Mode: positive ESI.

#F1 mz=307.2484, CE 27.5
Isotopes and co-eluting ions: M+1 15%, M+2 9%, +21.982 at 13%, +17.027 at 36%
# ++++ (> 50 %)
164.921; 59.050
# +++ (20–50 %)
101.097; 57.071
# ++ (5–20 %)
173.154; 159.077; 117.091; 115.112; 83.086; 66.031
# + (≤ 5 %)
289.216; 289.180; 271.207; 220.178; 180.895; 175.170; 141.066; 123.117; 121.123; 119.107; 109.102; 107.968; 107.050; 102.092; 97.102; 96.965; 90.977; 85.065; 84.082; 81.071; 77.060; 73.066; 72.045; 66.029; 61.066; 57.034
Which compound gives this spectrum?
C16H35O5+; most likely C16H34O5 as [M+H]+. No structure assigned. Class: Organooxygen compounds. Estimated probability 0.97. Retention time: 1.3 min.
Peaks:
- 57.071 C4H9+
- 59.050 C3H7O+
- 83.086 C6H11+
- 101.097 C6H13O+
- 115.112 C7H15O+
- 117.091 C6H13O2+
- 173.154 C10H21O2+
Candidates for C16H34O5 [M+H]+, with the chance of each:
- CCCCOCC(C)OCC(C)OCC(C)OCC(C)O (0.16)
- 3-[3-[3-(3-butoxypropoxy)propoxy]propoxy]propan-1-ol, CCCCOCCCOCCCOCCCOCCCO (0.15)
- 2-[2-[2-(2-butoxypropoxy)propoxy]propoxy]propan-1-ol, CCCCOC(C)COC(C)COC(C)COC(C)CO (0.04)
- other (0.65)

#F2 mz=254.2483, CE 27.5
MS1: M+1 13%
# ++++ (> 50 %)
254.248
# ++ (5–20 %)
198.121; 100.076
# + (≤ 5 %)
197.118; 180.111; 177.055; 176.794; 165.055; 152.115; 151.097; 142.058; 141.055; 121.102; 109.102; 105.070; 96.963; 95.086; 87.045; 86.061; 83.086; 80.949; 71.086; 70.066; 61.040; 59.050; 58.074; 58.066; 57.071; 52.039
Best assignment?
Composition C16H32NO+; not identified further. Estimated probability 0.91. Retention time: 1.3 min.
Peaks:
- 57.071 C4H9+
- 58.066 C3H8N+
- 59.050 C3H7O+
- 70.066 C4H8N+
- 71.086 C5H11+
- 83.086 C6H11+
- 86.061 C4H8NO+
- 95.086 C7H11+
- 100.076 C5H10NO+
- 105.070 C8H9+
- 109.102 C8H13+
- 121.102 C9H13+
- 254.248 C16H32NO+ (precursor)

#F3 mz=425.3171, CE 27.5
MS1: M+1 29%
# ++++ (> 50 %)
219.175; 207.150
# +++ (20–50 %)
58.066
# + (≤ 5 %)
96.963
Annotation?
Composition C27H41N2O2+; not identified further. Estimated probability 0.99. Retention time: 1.3 min.
Peaks:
- 58.066 C3H8N+
- 207.150 C12H19N2O+
- 219.175 C15H23O+
Candidates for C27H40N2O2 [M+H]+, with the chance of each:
- CCN(CC(=O)Nc1c(C)cccc1C)Cc1cc(C(C)(C)C)c(O)c(C(C)(C)C)c1 (in silico) (0.12)
- other (0.88)

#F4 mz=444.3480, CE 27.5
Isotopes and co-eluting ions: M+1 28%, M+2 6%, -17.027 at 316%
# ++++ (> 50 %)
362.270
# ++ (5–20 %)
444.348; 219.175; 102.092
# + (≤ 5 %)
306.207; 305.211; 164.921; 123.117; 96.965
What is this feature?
C28H46NO3+; most likely C28H45NO3 as [M+H]+. No structure assigned. Estimated probability 0.79. Retention time: 1.4 min.
Peaks:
- 102.092 C5H12NO+
- 219.175 C15H23O+
- 362.270 C22H36NO3+ loss of C6H10
- 444.348 C28H46NO3+ (precursor)
Candidates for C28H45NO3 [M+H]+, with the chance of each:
- CC(C)(C)c1cc(CCC(=O)OCCN2C(C)(C)C=CCC2(C)C)cc(C(C)(C)C)c1O (in silico) (0.18)
- other (0.82)

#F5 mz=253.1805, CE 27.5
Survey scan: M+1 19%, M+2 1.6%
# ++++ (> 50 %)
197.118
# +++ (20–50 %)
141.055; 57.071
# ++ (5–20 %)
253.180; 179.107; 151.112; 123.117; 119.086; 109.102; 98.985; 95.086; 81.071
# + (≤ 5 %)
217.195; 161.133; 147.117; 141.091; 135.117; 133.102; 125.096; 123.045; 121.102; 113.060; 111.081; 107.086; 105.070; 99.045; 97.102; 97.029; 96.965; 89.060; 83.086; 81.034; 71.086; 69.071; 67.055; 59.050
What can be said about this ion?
C15H25O3+; most likely C15H24O3 as [M+H]+. No structure assigned. Estimated probability 0.90. Retention time: 1.4 min.
Peaks:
- 57.071 C4H9+
- 81.071 C6H9+
- 83.086 C6H11+
- 95.086 C7H11+
- 109.102 C8H13+
- 119.086 C9H11+
- 123.045 C7H7O2+
- 123.117 C9H15+
- 141.055 C7H9O3+
- 151.112 C10H15O+
- 179.107 C11H15O2+ loss of C4H10O
- 197.118 C11H17O3+ loss of C4H8
- 253.180 C15H25O3+ (precursor)
Candidates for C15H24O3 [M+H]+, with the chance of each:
- 5,7-ditert-butyl-8-oxabicyclo[3.2.1]octane-3,6-dione, CC(C)(C)C1C(=O)C2(C(C)(C)C)CC(=O)CC1O2 (0.07)
- CC(C)(C)CC(=O)C=CC=CC(=O)OC(C)(C)C (in silico) (0.04)
- other (0.89)

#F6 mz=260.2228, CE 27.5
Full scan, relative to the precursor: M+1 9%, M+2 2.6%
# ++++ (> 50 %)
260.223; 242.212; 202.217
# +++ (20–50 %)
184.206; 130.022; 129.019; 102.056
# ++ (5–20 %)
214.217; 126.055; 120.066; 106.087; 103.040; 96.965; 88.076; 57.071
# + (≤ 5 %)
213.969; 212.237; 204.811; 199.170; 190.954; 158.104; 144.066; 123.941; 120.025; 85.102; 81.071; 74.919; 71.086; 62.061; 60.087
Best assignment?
C14H30NO3+; most likely C14H29NO3 as [M+H]+. No structure assigned. Estimated probability 0.92. Retention time: 1.5 min.
Peaks:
- 57.071 C4H9+
- 62.061 C2H8NO+
- 71.086 C5H11+
- 85.102 C6H13+
- 88.076 C4H10NO+
- 102.056 C4H8NO2+
- 103.040 C4H7O3+
- 106.087 C4H12NO2+
- 120.066 C4H10NO3+
- 184.206 C12H26N+ loss of C2H4O3
- 202.217 C12H28NO+ loss of C2H2O2
- 214.217 C13H28NO+ loss of CH2O2
- 242.212 C14H28NO2+ loss of H2O
- 260.223 C14H30NO3+ (precursor)
Candidates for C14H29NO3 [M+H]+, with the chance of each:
- CCCCCCCCCCN(CCO)C(=O)CO (in silico) (0.17)
- other (0.83)

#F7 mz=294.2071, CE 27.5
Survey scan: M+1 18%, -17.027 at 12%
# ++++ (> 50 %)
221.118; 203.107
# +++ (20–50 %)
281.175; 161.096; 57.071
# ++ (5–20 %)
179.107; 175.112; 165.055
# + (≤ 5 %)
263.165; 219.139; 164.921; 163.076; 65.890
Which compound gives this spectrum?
Composition C17H28NO3+; not identified further. Class: Benzene and substituted derivatives. Estimated probability 1.00. Retention time: 1.5 min.
Peaks:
- 57.071 C4H9+
- 161.096 C11H13O+
- 165.055 C9H9O3+
- 175.112 C12H15O+
- 179.107 C11H15O2+
- 221.118 C13H17O3+ loss of C4H11N
- 263.165 C16H23O3+ loss of CH5N

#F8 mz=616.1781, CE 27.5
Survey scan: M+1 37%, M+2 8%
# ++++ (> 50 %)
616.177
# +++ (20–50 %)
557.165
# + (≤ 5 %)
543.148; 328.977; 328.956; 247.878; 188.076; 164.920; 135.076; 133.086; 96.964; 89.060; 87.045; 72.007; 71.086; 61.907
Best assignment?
Best formula C27H27F2N7O6S as [M+H]+; not identified further. Retention time: 1.6 min.
Peaks:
- 557.165 C25H26FN6O6S+ loss of C2H2FN
- 616.177 C27H28F2N7O6S+ (precursor)

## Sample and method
Species: Homo sapiens
Acquired on: Thermo Q Exactive Orbitrap
Study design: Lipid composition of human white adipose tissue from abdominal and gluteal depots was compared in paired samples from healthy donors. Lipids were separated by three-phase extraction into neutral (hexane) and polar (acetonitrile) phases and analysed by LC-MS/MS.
Clinical group: healthy
Extract: acetonitrile phase (polar lipids)
Material: adipose tissue
Run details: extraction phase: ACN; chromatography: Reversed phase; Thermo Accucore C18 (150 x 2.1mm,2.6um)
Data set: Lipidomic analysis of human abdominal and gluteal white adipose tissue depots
